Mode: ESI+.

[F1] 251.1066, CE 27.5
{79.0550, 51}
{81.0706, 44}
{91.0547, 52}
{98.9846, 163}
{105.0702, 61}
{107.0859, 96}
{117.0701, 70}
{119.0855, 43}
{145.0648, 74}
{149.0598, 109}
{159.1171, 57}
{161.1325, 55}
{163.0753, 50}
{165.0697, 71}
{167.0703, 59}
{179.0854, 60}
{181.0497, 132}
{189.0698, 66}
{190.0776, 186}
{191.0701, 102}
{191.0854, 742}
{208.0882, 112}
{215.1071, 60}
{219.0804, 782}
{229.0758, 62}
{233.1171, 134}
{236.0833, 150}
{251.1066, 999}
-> Composition C17H15O2+; not identified further.
Fragment ions: m/z 79.0550 C6H7+ (loss of C11H8O2); m/z 81.0706 C6H9+ (loss of C11H6O2); m/z 91.0547 C7H7+ (loss of C10H8O2); m/z 105.0702 C8H9+ (loss of C9H6O2); m/z 117.0701 C9H9+ (loss of C8H6O2); m/z 119.0855 C9H11+ (loss of C8H4O2); m/z 145.0648 C10H9O+ (loss of C7H6O); m/z 149.0598 C9H9O2+ (loss of C8H6); m/z 163.0753 C10H11O2+ (loss of C7H4); m/z 165.0697 C13H9+ (loss of C4H6O2); m/z 179.0854 C14H11+ (loss of C3H4O2); m/z 189.0698 C15H9+ (loss of C2H6O2); m/z 190.0776 C15H10+•; m/z 191.0854 C15H11+ (loss of C2H4O2); m/z 208.0882 C15H12O+•; m/z 219.0804 C16H11O+ (loss of CH4O); m/z 236.0833 C16H12O2+•; m/z 251.1066 precursor

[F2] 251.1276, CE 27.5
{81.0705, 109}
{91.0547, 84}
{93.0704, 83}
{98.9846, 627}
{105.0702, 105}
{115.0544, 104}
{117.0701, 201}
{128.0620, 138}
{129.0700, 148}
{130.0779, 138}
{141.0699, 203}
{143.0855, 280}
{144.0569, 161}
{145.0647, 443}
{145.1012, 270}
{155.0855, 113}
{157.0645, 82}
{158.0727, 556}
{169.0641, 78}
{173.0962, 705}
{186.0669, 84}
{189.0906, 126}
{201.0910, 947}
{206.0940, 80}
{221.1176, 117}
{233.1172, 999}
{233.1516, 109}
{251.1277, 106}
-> Composition C14H19O4+; not identified further.
Fragment ions: m/z 81.0705 C6H9+ (loss of C8H10O4); m/z 91.0547 C7H7+ (loss of C7H12O4); m/z 93.0704 C7H9+ (loss of C7H10O4); m/z 105.0702 C8H9+ (loss of C6H10O4); m/z 115.0544 C9H7+ (loss of C5H12O4); m/z 117.0701 C9H9+ (loss of C5H10O4); m/z 128.0620 C10H8+•; m/z 129.0700 C10H9+ (loss of C4H10O4); m/z 130.0779 C10H10+•; m/z 141.0699 C11H9+ (loss of C3H10O4); m/z 143.0855 C11H11+ (loss of C3H8O4); m/z 144.0569 C10H8O+•; m/z 145.0647 C10H9O+ (loss of C4H10O3); m/z 145.1012 C11H13+ (loss of C3H6O4); m/z 155.0855 C12H11+ (loss of C2H8O4); m/z 157.0645 C11H9O+ (loss of C3H10O3); m/z 158.0727 C11H10O+•; m/z 169.0641 C12H9O+ (loss of C2H10O3); m/z 173.0962 C12H13O+ (loss of C2H6O3); m/z 189.0906 C12H13O2+ (loss of C2H6O2); m/z 201.0910 C13H13O2+ (loss of CH6O2); m/z 221.1176 C13H17O3+ (loss of CH2O); m/z 233.1172 C14H17O3+ (loss of H2O); m/z 251.1277 precursor

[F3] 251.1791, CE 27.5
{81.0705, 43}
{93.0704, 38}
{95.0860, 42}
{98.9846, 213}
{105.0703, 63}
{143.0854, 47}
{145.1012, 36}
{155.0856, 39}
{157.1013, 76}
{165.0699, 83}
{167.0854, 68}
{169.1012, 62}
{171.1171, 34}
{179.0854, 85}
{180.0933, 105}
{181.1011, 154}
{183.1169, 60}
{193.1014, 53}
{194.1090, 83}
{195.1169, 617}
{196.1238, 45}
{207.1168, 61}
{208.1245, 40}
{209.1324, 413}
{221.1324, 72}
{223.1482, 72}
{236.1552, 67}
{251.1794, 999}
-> Composition C19H23+; not identified further.
Fragment ions: m/z 81.0705 C6H9+ (loss of C13H14); m/z 93.0704 C7H9+ (loss of C12H14); m/z 95.0860 C7H11+ (loss of C12H12); m/z 105.0703 C8H9+ (loss of C11H14); m/z 143.0854 C11H11+ (loss of C8H12); m/z 145.1012 C11H13+ (loss of C8H10); m/z 155.0856 C12H11+ (loss of C7H12); m/z 157.1013 C12H13+ (loss of C7H10); m/z 165.0699 C13H9+ (loss of C6H14); m/z 167.0854 C13H11+ (loss of C6H12); m/z 169.1012 C13H13+ (loss of C6H10); m/z 171.1171 C13H15+ (loss of C6H8); m/z 179.0854 C14H11+ (loss of C5H12); m/z 180.0933 C14H12+•; m/z 181.1011 C14H13+ (loss of C5H10); m/z 183.1169 C14H15+ (loss of C5H8); m/z 193.1014 C15H13+ (loss of C4H10); m/z 194.1090 C15H14+•; m/z 195.1169 C15H15+ (loss of C4H8); m/z 207.1168 C16H15+ (loss of C3H8); m/z 209.1324 C16H17+ (loss of C3H6); m/z 221.1324 C17H17+ (loss of C2H6); m/z 223.1482 C17H19+ (loss of C2H4); m/z 236.1552 C18H20+•; m/z 251.1794 precursor

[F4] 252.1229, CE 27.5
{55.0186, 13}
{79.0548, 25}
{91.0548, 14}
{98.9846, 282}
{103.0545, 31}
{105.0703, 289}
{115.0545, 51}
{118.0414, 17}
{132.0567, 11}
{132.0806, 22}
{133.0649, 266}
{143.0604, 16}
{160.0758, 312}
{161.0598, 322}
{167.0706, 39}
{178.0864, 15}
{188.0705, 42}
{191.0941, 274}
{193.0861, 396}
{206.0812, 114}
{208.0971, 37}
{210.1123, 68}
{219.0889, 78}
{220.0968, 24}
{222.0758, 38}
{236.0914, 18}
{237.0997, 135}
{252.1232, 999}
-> Composition C13H18NO4+; not identified further.
Fragment ions: m/z 79.0548 C6H7+ (loss of C7H11NO4); m/z 103.0545 C8H7+ (loss of C5H11NO4); m/z 105.0703 C8H9+ (loss of C5H9NO4); m/z 115.0545 C9H7+ (loss of C4H11NO4); m/z 132.0806 C9H10N+ (loss of C4H8O4); m/z 133.0649 C9H9O+ (loss of C4H9NO3); m/z 160.0758 C10H10NO+ (loss of C3H8O3); m/z 161.0598 C10H9O2+ (loss of C3H9NO2); m/z 167.0706 C9H11O3+ (loss of C4H7NO); m/z 188.0705 C11H10NO2+ (loss of C2H8O2); m/z 191.0941 C11H13NO2+•; m/z 193.0861 C11H13O3+ (loss of C2H5NO); m/z 206.0812 C11H12NO3+ (loss of C2H6O); m/z 208.0971 C11H14NO3+ (loss of C2H4O); m/z 210.1123 C11H16NO3+ (loss of C2H2O); m/z 219.0889 C12H13NO3+•; m/z 220.0968 C12H14NO3+ (loss of CH4O); m/z 222.0758 C11H12NO4+ (loss of C2H6); m/z 236.0914 C12H14NO4+ (loss of CH4); m/z 237.0997 C12H15NO4+•; m/z 252.1232 precursor

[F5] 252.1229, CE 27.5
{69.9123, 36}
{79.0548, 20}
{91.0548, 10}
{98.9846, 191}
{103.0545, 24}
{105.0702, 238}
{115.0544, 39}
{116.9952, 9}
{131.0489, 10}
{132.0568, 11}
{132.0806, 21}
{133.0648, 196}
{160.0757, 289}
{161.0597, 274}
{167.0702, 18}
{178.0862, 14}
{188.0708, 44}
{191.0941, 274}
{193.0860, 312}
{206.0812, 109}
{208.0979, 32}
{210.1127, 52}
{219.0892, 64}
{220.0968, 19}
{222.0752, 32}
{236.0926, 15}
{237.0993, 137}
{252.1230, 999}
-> Composition C13H18NO4+; not identified further.
Fragment ions: m/z 79.0548 C6H7+ (loss of C7H11NO4); m/z 103.0545 C8H7+ (loss of C5H11NO4); m/z 105.0702 C8H9+ (loss of C5H9NO4); m/z 115.0544 C9H7+ (loss of C4H11NO4); m/z 132.0806 C9H10N+ (loss of C4H8O4); m/z 133.0648 C9H9O+ (loss of C4H9NO3); m/z 160.0757 C10H10NO+ (loss of C3H8O3); m/z 161.0597 C10H9O2+ (loss of C3H9NO2); m/z 167.0702 C9H11O3+ (loss of C4H7NO); m/z 178.0862 C10H12NO2+ (loss of C3H6O2); m/z 188.0708 C11H10NO2+ (loss of C2H8O2); m/z 191.0941 C11H13NO2+•; m/z 193.0860 C11H13O3+ (loss of C2H5NO); m/z 206.0812 C11H12NO3+ (loss of C2H6O); m/z 208.0979 C11H14NO3+ (loss of C2H4O); m/z 210.1127 C11H16NO3+ (loss of C2H2O); m/z 219.0892 C12H13NO3+•; m/z 220.0968 C12H14NO3+ (loss of CH4O); m/z 236.0926 C12H14NO4+ (loss of CH4); m/z 237.0993 C12H15NO4+•; m/z 252.1230 precursor

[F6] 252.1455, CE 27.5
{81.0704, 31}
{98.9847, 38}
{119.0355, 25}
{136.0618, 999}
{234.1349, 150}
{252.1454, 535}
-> Ion C11H18N5O2+, likely [M+H]+ of C11H17N5O2; structure open. Likely class: Imidazopyrimidines.
Fragment ions: m/z 136.0618 C5H6N5+ (loss of C6H12O2); m/z 234.1349 C11H16N5O+ (loss of H2O); m/z 252.1454 precursor

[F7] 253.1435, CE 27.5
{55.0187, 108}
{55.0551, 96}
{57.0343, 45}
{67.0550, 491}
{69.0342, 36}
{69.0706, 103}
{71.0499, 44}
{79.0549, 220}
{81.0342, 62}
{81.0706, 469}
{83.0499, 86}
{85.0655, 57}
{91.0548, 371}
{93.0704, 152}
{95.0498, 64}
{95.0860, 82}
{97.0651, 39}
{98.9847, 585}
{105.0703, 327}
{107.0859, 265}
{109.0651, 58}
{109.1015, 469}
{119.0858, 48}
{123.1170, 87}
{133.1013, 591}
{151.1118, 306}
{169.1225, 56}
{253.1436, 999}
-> Composition C14H21O4+; not identified further.
Fragment ions: m/z 55.0187 C3H3O+ (loss of C11H18O3); m/z 55.0551 C4H7+ (loss of C10H14O4); m/z 57.0343 C3H5O+ (loss of C11H16O3); m/z 67.0550 C5H7+ (loss of C9H14O4); m/z 69.0342 C4H5O+ (loss of C10H16O3); m/z 69.0706 C5H9+ (loss of C9H12O4); m/z 71.0499 C4H7O+ (loss of C10H14O3); m/z 79.0549 C6H7+ (loss of C8H14O4); m/z 81.0342 C5H5O+ (loss of C9H16O3); m/z 81.0706 C6H9+ (loss of C8H12O4); m/z 83.0499 C5H7O+ (loss of C9H14O3); m/z 85.0655 C5H9O+ (loss of C9H12O3); m/z 91.0548 C7H7+ (loss of C7H14O4); m/z 93.0704 C7H9+ (loss of C7H12O4); m/z 95.0498 C6H7O+ (loss of C8H14O3); m/z 95.0860 C7H11+ (loss of C7H10O4); m/z 97.0651 C6H9O+ (loss of C8H12O3); m/z 105.0703 C8H9+ (loss of C6H12O4); m/z 107.0859 C8H11+ (loss of C6H10O4); m/z 109.0651 C7H9O+ (loss of C7H12O3); m/z 109.1015 C8H13+ (loss of C6H8O4); m/z 119.0858 C9H11+ (loss of C5H10O4); m/z 123.1170 C9H15+ (loss of C5H6O4); m/z 133.1013 C10H13+ (loss of C4H8O4); m/z 151.1118 C10H15O+ (loss of C4H6O3); m/z 169.1225 C10H17O2+ (loss of C4H4O2); m/z 253.1436 precursor

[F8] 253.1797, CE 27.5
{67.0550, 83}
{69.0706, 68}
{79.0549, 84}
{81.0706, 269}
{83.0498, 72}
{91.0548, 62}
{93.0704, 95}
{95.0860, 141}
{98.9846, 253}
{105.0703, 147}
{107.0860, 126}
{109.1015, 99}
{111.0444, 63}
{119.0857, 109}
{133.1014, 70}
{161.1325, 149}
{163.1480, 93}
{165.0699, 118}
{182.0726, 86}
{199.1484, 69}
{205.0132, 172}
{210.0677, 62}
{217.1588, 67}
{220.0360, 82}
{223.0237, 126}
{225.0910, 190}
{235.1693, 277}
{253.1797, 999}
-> Composition C15H25O3+; not identified further.
Fragment ions: m/z 67.0550 C5H7+ (loss of C10H18O3); m/z 69.0706 C5H9+ (loss of C10H16O3); m/z 79.0549 C6H7+ (loss of C9H18O3); m/z 81.0706 C6H9+ (loss of C9H16O3); m/z 83.0498 C5H7O+ (loss of C10H18O2); m/z 91.0548 C7H7+ (loss of C8H18O3); m/z 93.0704 C7H9+ (loss of C8H16O3); m/z 95.0860 C7H11+ (loss of C8H14O3); m/z 105.0703 C8H9+ (loss of C7H16O3); m/z 107.0860 C8H11+ (loss of C7H14O3); m/z 109.1015 C8H13+ (loss of C7H12O3); m/z 111.0444 C6H7O2+ (loss of C9H18O); m/z 119.0857 C9H11+ (loss of C6H14O3); m/z 133.1014 C10H13+ (loss of C5H12O3); m/z 161.1325 C12H17+ (loss of C3H8O3); m/z 163.1480 C12H19+ (loss of C3H6O3); m/z 199.1484 C15H19+ (loss of 3 H2O); m/z 217.1588 C15H21O+ (loss of 2 H2O); m/z 235.1693 C15H23O2+ (loss of H2O); m/z 253.1797 precursor

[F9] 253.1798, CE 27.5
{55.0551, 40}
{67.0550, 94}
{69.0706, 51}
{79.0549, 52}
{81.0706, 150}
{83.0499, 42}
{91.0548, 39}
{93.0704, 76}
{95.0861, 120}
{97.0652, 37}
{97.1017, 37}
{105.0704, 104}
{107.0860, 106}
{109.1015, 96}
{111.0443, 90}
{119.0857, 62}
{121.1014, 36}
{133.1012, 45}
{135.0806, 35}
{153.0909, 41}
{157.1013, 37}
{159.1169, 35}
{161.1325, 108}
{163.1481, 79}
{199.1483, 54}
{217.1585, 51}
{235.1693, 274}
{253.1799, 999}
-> Composition C15H25O3+; not identified further.
Fragment ions: m/z 55.0551 C4H7+ (loss of C11H18O3); m/z 67.0550 C5H7+ (loss of C10H18O3); m/z 69.0706 C5H9+ (loss of C10H16O3); m/z 79.0549 C6H7+ (loss of C9H18O3); m/z 81.0706 C6H9+ (loss of C9H16O3); m/z 83.0499 C5H7O+ (loss of C10H18O2); m/z 91.0548 C7H7+ (loss of C8H18O3); m/z 93.0704 C7H9+ (loss of C8H16O3); m/z 95.0861 C7H11+ (loss of C8H14O3); m/z 97.0652 C6H9O+ (loss of C9H16O2); m/z 97.1017 C7H13+ (loss of C8H12O3); m/z 105.0704 C8H9+ (loss of C7H16O3); m/z 107.0860 C8H11+ (loss of C7H14O3); m/z 109.1015 C8H13+ (loss of C7H12O3); m/z 111.0443 C6H7O2+ (loss of C9H18O); m/z 119.0857 C9H11+ (loss of C6H14O3); m/z 121.1014 C9H13+ (loss of C6H12O3); m/z 133.1012 C10H13+ (loss of C5H12O3); m/z 135.0806 C9H11O+ (loss of C6H14O2); m/z 153.0909 C9H13O2+ (loss of C6H12O); m/z 157.1013 C12H13+ (loss of C3H12O3); m/z 159.1169 C12H15+ (loss of C3H10O3); m/z 161.1325 C12H17+ (loss of C3H8O3); m/z 163.1481 C12H19+ (loss of C3H6O3); m/z 199.1483 C15H19+ (loss of 3 H2O); m/z 217.1585 C15H21O+ (loss of 2 H2O); m/z 235.1693 C15H23O2+ (loss of H2O); m/z 253.1799 precursor

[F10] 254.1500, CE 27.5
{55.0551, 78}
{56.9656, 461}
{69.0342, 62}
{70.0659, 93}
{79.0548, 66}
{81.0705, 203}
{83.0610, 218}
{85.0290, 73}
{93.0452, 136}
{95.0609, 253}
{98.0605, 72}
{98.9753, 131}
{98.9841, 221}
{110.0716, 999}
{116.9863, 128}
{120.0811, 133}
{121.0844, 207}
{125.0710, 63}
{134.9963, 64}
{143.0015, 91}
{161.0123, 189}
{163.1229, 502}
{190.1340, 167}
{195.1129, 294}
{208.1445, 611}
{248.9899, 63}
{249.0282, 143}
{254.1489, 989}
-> Ion C12H20N3O3+, likely [M+H]+ of C12H19N3O3; structure open. Likely class: Carboxylic acids and derivatives.
Fragment ions: m/z 55.0551 C4H7+ (loss of C8H13N3O3); m/z 69.0342 C4H5O+ (loss of C8H15N3O2); m/z 70.0659 C4H8N+ (loss of C8H12N2O3); m/z 79.0548 C6H7+ (loss of C6H13N3O3); m/z 81.0705 C6H9+ (loss of C6H11N3O3); m/z 83.0610 C4H7N2+ (loss of C8H13NO3); m/z 85.0290 C4H5O2+ (loss of C8H15N3O); m/z 93.0452 C5H5N2+ (loss of C7H15NO3); m/z 95.0609 C5H7N2+ (loss of C7H13NO3); m/z 98.0605 C5H8NO+ (loss of C7H12N2O2); m/z 110.0716 C5H8N3+ (loss of C7H12O3); m/z 120.0811 C8H10N+ (loss of C4H10N2O3); m/z 125.0710 C6H9N2O+ (loss of C6H11NO2); m/z 163.1229 C10H15N2+ (loss of C2H5NO3); m/z 190.1340 C11H16N3+ (loss of CH2O2 + H2O); m/z 195.1129 C10H15N2O2+ (loss of C2H5NO); m/z 208.1445 C11H18N3O+ (loss of CH2O2); m/z 254.1489 precursor

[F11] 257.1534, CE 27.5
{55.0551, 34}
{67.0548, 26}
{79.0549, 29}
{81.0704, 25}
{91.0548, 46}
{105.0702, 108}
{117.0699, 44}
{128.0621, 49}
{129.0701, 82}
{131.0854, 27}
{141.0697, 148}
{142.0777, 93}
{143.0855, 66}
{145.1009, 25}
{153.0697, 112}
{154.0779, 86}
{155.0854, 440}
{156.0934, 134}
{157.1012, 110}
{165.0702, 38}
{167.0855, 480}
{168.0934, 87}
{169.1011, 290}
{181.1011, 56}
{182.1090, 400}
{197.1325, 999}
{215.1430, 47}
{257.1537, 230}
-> Composition C17H21O2+; not identified further.
Fragment ions: m/z 91.0548 C7H7+ (loss of C10H14O2); m/z 105.0702 C8H9+ (loss of C9H12O2); m/z 117.0699 C9H9+ (loss of C8H12O2); m/z 129.0701 C10H9+ (loss of C7H12O2); m/z 141.0697 C11H9+ (loss of C6H12O2); m/z 143.0855 C11H11+ (loss of C6H10O2); m/z 153.0697 C12H9+ (loss of C5H12O2); m/z 155.0854 C12H11+ (loss of C5H10O2); m/z 156.0934 C12H12+•; m/z 157.1012 C12H13+ (loss of C5H8O2); m/z 167.0855 C13H11+ (loss of C4H10O2); m/z 169.1011 C13H13+ (loss of C4H8O2); m/z 181.1011 C14H13+ (loss of C3H8O2); m/z 182.1090 C14H14+•; m/z 197.1325 C15H17+ (loss of C2H4O2); m/z 215.1430 C15H19O+ (loss of C2H2O); m/z 257.1537 precursor

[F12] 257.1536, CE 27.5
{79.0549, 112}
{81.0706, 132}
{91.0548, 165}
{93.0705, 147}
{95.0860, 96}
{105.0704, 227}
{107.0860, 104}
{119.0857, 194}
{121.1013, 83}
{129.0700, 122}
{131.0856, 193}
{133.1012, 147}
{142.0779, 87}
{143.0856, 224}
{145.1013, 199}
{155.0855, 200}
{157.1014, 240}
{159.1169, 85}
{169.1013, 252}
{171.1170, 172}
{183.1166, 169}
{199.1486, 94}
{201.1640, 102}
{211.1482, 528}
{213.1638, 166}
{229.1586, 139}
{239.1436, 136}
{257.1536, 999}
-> Composition C17H21O2+; not identified further.
Fragment ions: m/z 79.0549 C6H7+ (loss of C11H14O2); m/z 81.0706 C6H9+ (loss of C11H12O2); m/z 91.0548 C7H7+ (loss of C10H14O2); m/z 93.0705 C7H9+ (loss of C10H12O2); m/z 95.0860 C7H11+ (loss of C10H10O2); m/z 105.0704 C8H9+ (loss of C9H12O2); m/z 107.0860 C8H11+ (loss of C9H10O2); m/z 119.0857 C9H11+ (loss of C8H10O2); m/z 121.1013 C9H13+ (loss of C8H8O2); m/z 129.0700 C10H9+ (loss of C7H12O2); m/z 131.0856 C10H11+ (loss of C7H10O2); m/z 133.1012 C10H13+ (loss of C7H8O2); m/z 142.0779 C11H10+•; m/z 143.0856 C11H11+ (loss of C6H10O2); m/z 145.1013 C11H13+ (loss of C6H8O2); m/z 155.0855 C12H11+ (loss of C5H10O2); m/z 157.1014 C12H13+ (loss of C5H8O2); m/z 159.1169 C12H15+ (loss of C5H6O2); m/z 169.1013 C13H13+ (loss of C4H8O2); m/z 171.1170 C13H15+ (loss of C4H6O2); m/z 183.1166 C14H15+ (loss of C3H6O2); m/z 199.1486 C15H19+ (loss of C2H2O2); m/z 201.1640 C15H21+ (loss of C2O2); m/z 211.1482 C16H19+ (loss of CH2O2); m/z 213.1638 C16H21+ (loss of CO2); m/z 229.1586 C16H21O+ (loss of CO); m/z 239.1436 C17H19O+ (loss of H2O); m/z 257.1536 precursor

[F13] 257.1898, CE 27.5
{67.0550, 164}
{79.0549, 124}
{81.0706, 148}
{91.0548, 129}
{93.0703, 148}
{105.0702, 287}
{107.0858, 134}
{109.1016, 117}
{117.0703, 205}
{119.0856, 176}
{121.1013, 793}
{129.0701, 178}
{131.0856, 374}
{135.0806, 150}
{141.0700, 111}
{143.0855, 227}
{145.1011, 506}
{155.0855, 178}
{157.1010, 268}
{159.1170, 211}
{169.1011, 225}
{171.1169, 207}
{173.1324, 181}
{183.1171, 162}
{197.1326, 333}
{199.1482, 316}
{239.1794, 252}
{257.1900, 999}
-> Composition C18H25O+; not identified further.
Fragment ions: m/z 67.0550 C5H7+ (loss of C13H18O); m/z 79.0549 C6H7+ (loss of C12H18O); m/z 81.0706 C6H9+ (loss of C12H16O); m/z 91.0548 C7H7+ (loss of C11H18O); m/z 93.0703 C7H9+ (loss of C11H16O); m/z 105.0702 C8H9+ (loss of C10H16O); m/z 107.0858 C8H11+ (loss of C10H14O); m/z 109.1016 C8H13+ (loss of C10H12O); m/z 117.0703 C9H9+ (loss of C9H16O); m/z 119.0856 C9H11+ (loss of C9H14O); m/z 121.1013 C9H13+ (loss of C9H12O); m/z 129.0701 C10H9+ (loss of C8H16O); m/z 131.0856 C10H11+ (loss of C8H14O); m/z 135.0806 C9H11O+ (loss of C9H14); m/z 141.0700 C11H9+ (loss of C7H16O); m/z 143.0855 C11H11+ (loss of C7H14O); m/z 145.1011 C11H13+ (loss of C7H12O); m/z 155.0855 C12H11+ (loss of C6H14O); m/z 157.1010 C12H13+ (loss of C6H12O); m/z 159.1170 C12H15+ (loss of C6H10O); m/z 169.1011 C13H13+ (loss of C5H12O); m/z 171.1169 C13H15+ (loss of C5H10O); m/z 173.1324 C13H17+ (loss of C5H8O); m/z 183.1171 C14H15+ (loss of C4H10O); m/z 197.1326 C15H17+ (loss of C3H8O); m/z 199.1482 C15H19+ (loss of C3H6O); m/z 239.1794 C18H23+ (loss of H2O); m/z 257.1900 precursor

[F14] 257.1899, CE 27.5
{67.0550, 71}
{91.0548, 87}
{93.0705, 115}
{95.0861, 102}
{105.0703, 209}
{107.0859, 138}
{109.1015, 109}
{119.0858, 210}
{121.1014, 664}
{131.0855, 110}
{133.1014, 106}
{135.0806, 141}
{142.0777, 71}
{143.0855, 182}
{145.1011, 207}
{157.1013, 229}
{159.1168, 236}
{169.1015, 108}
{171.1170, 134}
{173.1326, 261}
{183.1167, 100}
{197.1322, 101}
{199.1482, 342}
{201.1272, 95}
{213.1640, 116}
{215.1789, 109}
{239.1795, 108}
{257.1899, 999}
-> Composition C18H25O+; not identified further. Likely class: Prenol lipids.
Fragment ions: m/z 67.0550 C5H7+ (loss of C13H18O); m/z 91.0548 C7H7+ (loss of C11H18O); m/z 93.0705 C7H9+ (loss of C11H16O); m/z 95.0861 C7H11+ (loss of C11H14O); m/z 105.0703 C8H9+ (loss of C10H16O); m/z 107.0859 C8H11+ (loss of C10H14O); m/z 109.1015 C8H13+ (loss of C10H12O); m/z 119.0858 C9H11+ (loss of C9H14O); m/z 121.1014 C9H13+ (loss of C9H12O); m/z 131.0855 C10H11+ (loss of C8H14O); m/z 133.1014 C10H13+ (loss of C8H12O); m/z 135.0806 C9H11O+ (loss of C9H14); m/z 142.0777 C11H10+•; m/z 143.0855 C11H11+ (loss of C7H14O); m/z 145.1011 C11H13+ (loss of C7H12O); m/z 157.1013 C12H13+ (loss of C6H12O); m/z 159.1168 C12H15+ (loss of C6H10O); m/z 169.1015 C13H13+ (loss of C5H12O); m/z 171.1170 C13H15+ (loss of C5H10O); m/z 173.1326 C13H17+ (loss of C5H8O); m/z 183.1167 C14H15+ (loss of C4H10O); m/z 197.1322 C15H17+ (loss of C3H8O); m/z 199.1482 C15H19+ (loss of C3H6O); m/z 201.1272 C14H17O+ (loss of C4H8); m/z 213.1640 C16H21+ (loss of C2H4O); m/z 215.1789 C16H23+ (loss of C2H2O); m/z 239.1795 C18H23+ (loss of H2O); m/z 257.1899 precursor

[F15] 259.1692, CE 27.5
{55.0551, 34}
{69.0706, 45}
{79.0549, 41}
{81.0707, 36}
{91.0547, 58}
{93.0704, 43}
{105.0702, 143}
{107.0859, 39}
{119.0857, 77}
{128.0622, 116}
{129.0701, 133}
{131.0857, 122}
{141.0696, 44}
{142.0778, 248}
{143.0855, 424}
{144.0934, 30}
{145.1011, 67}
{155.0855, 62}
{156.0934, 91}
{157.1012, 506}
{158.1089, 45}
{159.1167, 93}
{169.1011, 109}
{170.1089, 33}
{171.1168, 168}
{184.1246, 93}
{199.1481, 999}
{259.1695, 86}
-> Composition C17H23O2+; not identified further. Likely class: Prenol lipids.
Fragment ions: m/z 69.0706 C5H9+ (loss of C12H14O2); m/z 79.0549 C6H7+ (loss of C11H16O2); m/z 91.0547 C7H7+ (loss of C10H16O2); m/z 93.0704 C7H9+ (loss of C10H14O2); m/z 105.0702 C8H9+ (loss of C9H14O2); m/z 119.0857 C9H11+ (loss of C8H12O2); m/z 128.0622 C10H8+•; m/z 129.0701 C10H9+ (loss of C7H14O2); m/z 131.0857 C10H11+ (loss of C7H12O2); m/z 141.0696 C11H9+ (loss of C6H14O2); m/z 142.0778 C11H10+•; m/z 143.0855 C11H11+ (loss of C6H12O2); m/z 145.1011 C11H13+ (loss of C6H10O2); m/z 155.0855 C12H11+ (loss of C5H12O2); m/z 157.1012 C12H13+ (loss of C5H10O2); m/z 159.1167 C12H15+ (loss of C5H8O2); m/z 169.1011 C13H13+ (loss of C4H10O2); m/z 171.1168 C13H15+ (loss of C4H8O2); m/z 199.1481 C15H19+ (loss of C2H4O2); m/z 259.1695 precursor

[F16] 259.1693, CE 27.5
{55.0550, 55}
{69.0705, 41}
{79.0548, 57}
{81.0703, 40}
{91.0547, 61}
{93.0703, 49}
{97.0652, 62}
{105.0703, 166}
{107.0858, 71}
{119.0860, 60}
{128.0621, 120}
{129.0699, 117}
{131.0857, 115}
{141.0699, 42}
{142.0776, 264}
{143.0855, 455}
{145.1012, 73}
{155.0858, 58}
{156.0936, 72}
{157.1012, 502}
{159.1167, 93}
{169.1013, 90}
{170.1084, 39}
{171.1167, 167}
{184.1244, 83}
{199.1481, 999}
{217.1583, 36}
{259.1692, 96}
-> Composition C17H23O2+; not identified further. Likely class: Prenol lipids.
Fragment ions: m/z 55.0550 C4H7+; m/z 69.0705 C5H9+ (loss of C12H14O2); m/z 79.0548 C6H7+ (loss of C11H16O2); m/z 81.0703 C6H9+ (loss of C11H14O2); m/z 91.0547 C7H7+ (loss of C10H16O2); m/z 93.0703 C7H9+ (loss of C10H14O2); m/z 97.0652 C6H9O+ (loss of C11H14O); m/z 105.0703 C8H9+ (loss of C9H14O2); m/z 107.0858 C8H11+ (loss of C9H12O2); m/z 119.0860 C9H11+ (loss of C8H12O2); m/z 128.0621 C10H8+•; m/z 129.0699 C10H9+ (loss of C7H14O2); m/z 131.0857 C10H11+ (loss of C7H12O2); m/z 141.0699 C11H9+ (loss of C6H14O2); m/z 142.0776 C11H10+•; m/z 143.0855 C11H11+ (loss of C6H12O2); m/z 145.1012 C11H13+ (loss of C6H10O2); m/z 155.0858 C12H11+ (loss of C5H12O2); m/z 157.1012 C12H13+ (loss of C5H10O2); m/z 159.1167 C12H15+ (loss of C5H8O2); m/z 169.1013 C13H13+ (loss of C4H10O2); m/z 171.1167 C13H15+ (loss of C4H8O2); m/z 199.1481 C15H19+ (loss of C2H4O2); m/z 259.1692 precursor

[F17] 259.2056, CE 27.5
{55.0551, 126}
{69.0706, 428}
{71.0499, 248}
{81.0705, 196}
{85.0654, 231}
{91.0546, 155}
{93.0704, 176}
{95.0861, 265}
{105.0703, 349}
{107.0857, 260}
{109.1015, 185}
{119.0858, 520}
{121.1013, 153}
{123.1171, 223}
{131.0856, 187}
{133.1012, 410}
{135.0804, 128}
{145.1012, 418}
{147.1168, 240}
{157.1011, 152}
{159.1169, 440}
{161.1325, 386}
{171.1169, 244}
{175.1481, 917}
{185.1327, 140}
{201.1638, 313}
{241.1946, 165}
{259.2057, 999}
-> Composition C18H27O+; not identified further. Likely class: Prenol lipids.
Fragment ions: m/z 55.0551 C4H7+; m/z 69.0706 C5H9+ (loss of C13H18O); m/z 71.0499 C4H7O+ (loss of C14H20); m/z 81.0705 C6H9+ (loss of C12H18O); m/z 85.0654 C5H9O+ (loss of C13H18); m/z 91.0546 C7H7+ (loss of C11H20O); m/z 93.0704 C7H9+ (loss of C11H18O); m/z 95.0861 C7H11+ (loss of C11H16O); m/z 105.0703 C8H9+ (loss of C10H18O); m/z 107.0857 C8H11+ (loss of C10H16O); m/z 109.1015 C8H13+ (loss of C10H14O); m/z 119.0858 C9H11+ (loss of C9H16O); m/z 121.1013 C9H13+ (loss of C9H14O); m/z 123.1171 C9H15+ (loss of C9H12O); m/z 131.0856 C10H11+ (loss of C8H16O); m/z 133.1012 C10H13+ (loss of C8H14O); m/z 135.0804 C9H11O+ (loss of C9H16); m/z 145.1012 C11H13+ (loss of C7H14O); m/z 147.1168 C11H15+ (loss of C7H12O); m/z 157.1011 C12H13+ (loss of C6H14O); m/z 159.1169 C12H15+ (loss of C6H12O); m/z 161.1325 C12H17+ (loss of C6H10O); m/z 171.1169 C13H15+ (loss of C5H12O); m/z 175.1481 C13H19+ (loss of C5H8O); m/z 185.1327 C14H17+ (loss of C4H10O); m/z 201.1638 C15H21+ (loss of C3H6O); m/z 241.1946 C18H25+ (loss of H2O); m/z 259.2057 precursor

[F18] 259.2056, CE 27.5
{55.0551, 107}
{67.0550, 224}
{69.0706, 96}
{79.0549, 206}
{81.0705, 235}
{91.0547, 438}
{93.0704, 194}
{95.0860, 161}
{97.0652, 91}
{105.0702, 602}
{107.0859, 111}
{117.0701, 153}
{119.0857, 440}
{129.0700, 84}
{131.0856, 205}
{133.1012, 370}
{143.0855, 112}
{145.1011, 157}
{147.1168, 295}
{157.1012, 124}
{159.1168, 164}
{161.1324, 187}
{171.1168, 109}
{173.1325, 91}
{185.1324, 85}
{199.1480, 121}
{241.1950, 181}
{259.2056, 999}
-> Composition C18H27O+; not identified further.
Fragment ions: m/z 55.0551 C4H7+; m/z 67.0550 C5H7+ (loss of C13H20O); m/z 69.0706 C5H9+ (loss of C13H18O); m/z 79.0549 C6H7+ (loss of C12H20O); m/z 81.0705 C6H9+ (loss of C12H18O); m/z 91.0547 C7H7+ (loss of C11H20O); m/z 93.0704 C7H9+ (loss of C11H18O); m/z 95.0860 C7H11+ (loss of C11H16O); m/z 97.0652 C6H9O+ (loss of C12H18); m/z 105.0702 C8H9+ (loss of C10H18O); m/z 107.0859 C8H11+ (loss of C10H16O); m/z 117.0701 C9H9+ (loss of C9H18O); m/z 119.0857 C9H11+ (loss of C9H16O); m/z 129.0700 C10H9+ (loss of C8H18O); m/z 131.0856 C10H11+ (loss of C8H16O); m/z 133.1012 C10H13+ (loss of C8H14O); m/z 143.0855 C11H11+ (loss of C7H16O); m/z 145.1011 C11H13+ (loss of C7H14O); m/z 147.1168 C11H15+ (loss of C7H12O); m/z 157.1012 C12H13+ (loss of C6H14O); m/z 159.1168 C12H15+ (loss of C6H12O); m/z 161.1324 C12H17+ (loss of C6H10O); m/z 171.1168 C13H15+ (loss of C5H12O); m/z 173.1325 C13H17+ (loss of C5H10O); m/z 185.1324 C14H17+ (loss of C4H10O); m/z 199.1480 C15H19+ (loss of C3H8O); m/z 241.1950 C18H25+ (loss of H2O); m/z 259.2056 precursor

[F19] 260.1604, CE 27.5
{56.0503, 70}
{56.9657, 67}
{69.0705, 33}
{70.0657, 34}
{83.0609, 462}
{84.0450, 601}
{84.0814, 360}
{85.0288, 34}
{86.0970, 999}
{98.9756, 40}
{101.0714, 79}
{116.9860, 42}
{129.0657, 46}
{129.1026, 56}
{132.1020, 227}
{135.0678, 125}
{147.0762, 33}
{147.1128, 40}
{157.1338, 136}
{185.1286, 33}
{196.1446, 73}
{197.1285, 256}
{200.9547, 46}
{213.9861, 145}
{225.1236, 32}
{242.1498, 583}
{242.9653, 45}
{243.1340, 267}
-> Ion C11H22N3O4+, likely [M+H]+ of C11H21N3O4; structure open. Likely class: Carboxylic acids and derivatives.
Fragment ions: m/z 56.0503 C3H6N+; m/z 83.0609 C4H7N2+ (loss of C7H15NO4); m/z 84.0450 C4H6NO+ (loss of C7H16N2O3); m/z 84.0814 C5H10N+ (loss of C6H12N2O4); m/z 86.0970 C5H12N+ (loss of C6H10N2O4); m/z 101.0714 C4H9N2O+ (loss of C7H13NO3); m/z 129.0657 C5H9N2O2+ (loss of C6H13NO2); m/z 129.1026 C6H13N2O+ (loss of C5H9NO3); m/z 132.1020 C6H14NO2+ (loss of C5H8N2O2); m/z 135.0678 C8H9NO+•; m/z 147.1128 C6H15N2O2+ (loss of C5H7NO2); m/z 157.1338 C8H17N2O+ (loss of C3H5NO3); m/z 196.1446 C10H18N3O+ (loss of CH2O2 + H2O); m/z 197.1285 C10H17N2O2+ (loss of CH5NO2); m/z 242.1498 C11H20N3O3+ (loss of H2O); m/z 243.1340 C11H19N2O4+ (loss of NH3)
Structure candidates for C11H21N3O4 [M+H]+, most likely first: Gln-Ile, CCC(C)C(NC(=O)C(N)CCC(N)=O)C(=O)O: 10%; Gln-Leu, CC(C)CC(NC(=O)C(N)CCC(N)=O)C(=O)O: 6%; not listed: 84%

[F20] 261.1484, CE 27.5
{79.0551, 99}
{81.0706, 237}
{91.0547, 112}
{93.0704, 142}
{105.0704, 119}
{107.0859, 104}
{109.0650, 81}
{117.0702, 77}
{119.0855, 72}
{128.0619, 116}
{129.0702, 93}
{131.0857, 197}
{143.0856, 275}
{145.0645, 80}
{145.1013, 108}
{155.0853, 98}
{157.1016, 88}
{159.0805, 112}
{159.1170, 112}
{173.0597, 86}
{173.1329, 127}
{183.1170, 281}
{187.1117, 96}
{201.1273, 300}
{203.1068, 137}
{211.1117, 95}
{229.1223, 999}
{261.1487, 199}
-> Composition C16H21O3+; not identified further. Likely class: Prenol lipids.
Fragment ions: m/z 79.0551 C6H7+ (loss of C10H14O3); m/z 81.0706 C6H9+ (loss of C10H12O3); m/z 91.0547 C7H7+ (loss of C9H14O3); m/z 93.0704 C7H9+ (loss of C9H12O3); m/z 105.0704 C8H9+ (loss of C8H12O3); m/z 107.0859 C8H11+ (loss of C8H10O3); m/z 109.0650 C7H9O+ (loss of C9H12O2); m/z 117.0702 C9H9+ (loss of C7H12O3); m/z 119.0855 C9H11+ (loss of C7H10O3); m/z 128.0619 C10H8+•; m/z 129.0702 C10H9+ (loss of C6H12O3); m/z 131.0857 C10H11+ (loss of C6H10O3); m/z 143.0856 C11H11+ (loss of C5H10O3); m/z 145.0645 C10H9O+ (loss of C6H12O2); m/z 145.1013 C11H13+ (loss of C5H8O3); m/z 155.0853 C12H11+ (loss of C4H10O3); m/z 157.1016 C12H13+ (loss of C4H8O3); m/z 159.0805 C11H11O+ (loss of C5H10O2); m/z 159.1170 C12H15+ (loss of C4H6O3); m/z 173.0597 C11H9O2+ (loss of C5H12O); m/z 173.1329 C13H17+ (loss of C3H4O3); m/z 183.1170 C14H15+ (loss of C2H6O3); m/z 187.1117 C13H15O+ (loss of C3H6O2); m/z 201.1273 C14H17O+ (loss of C2H4O2); m/z 203.1068 C13H15O2+ (loss of C3H6O); m/z 211.1117 C15H15O+ (loss of CH6O2); m/z 229.1223 C15H17O2+ (loss of CH4O); m/z 261.1487 precursor

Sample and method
Source given for the study: Liriodendron chinense
Mass spectrometer: Q Exactive
Data set: Reference metabolome of Liriodendron chinense, several tissues, redundant spectra removed
